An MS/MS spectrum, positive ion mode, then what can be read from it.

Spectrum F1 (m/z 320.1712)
(85.029 | 37) = C4H5O2+; (97.065 | 100) = C6H9O+; (99.044 | 24) = C5H7O2+; (101.060 | 33) = C5H9O2+; (109.065 | 45) = C7H9O+; (113.060 | 30) = C6H9O2+; (115.076 | 92) = C6H11O2+; (123.081 | 34) = C8H11O+; (125.060 | 58) = C7H9O2+; (139.075 | 30) = C8H11O2+; (143.070 | 29) = C7H11O3+; (167.070 | 40) = C9H11O3+; (169.086 | 63) = C9H13O3+; (179.107 | 29) = C11H15O2+; (185.081 | 86) = C9H13O4+; (225.112 | 42) = C12H17O4+ (C2H9NO3 lost); (239.092 | 26) = C12H15O5+ (C2H11NO2 lost); (239.128 | 25) = C13H19O4+ (CH7NO3 lost); (257.103 | 31) = C12H17O6+ (C2H9NO lost); (267.123 | 55) = C14H19O5+ (2 H2O + NH3 lost); (285.097 | 62); (285.134 | 77) = C14H21O6+ (H2O + NH3 lost)
Call: C14H26NO7+; most likely C14H22O7 as [M+NH4]+. No structure assigned. RT 3.6 min.

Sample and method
Organism listed for the study: Cyanobacteria
Acquired on: Q Exactive
Study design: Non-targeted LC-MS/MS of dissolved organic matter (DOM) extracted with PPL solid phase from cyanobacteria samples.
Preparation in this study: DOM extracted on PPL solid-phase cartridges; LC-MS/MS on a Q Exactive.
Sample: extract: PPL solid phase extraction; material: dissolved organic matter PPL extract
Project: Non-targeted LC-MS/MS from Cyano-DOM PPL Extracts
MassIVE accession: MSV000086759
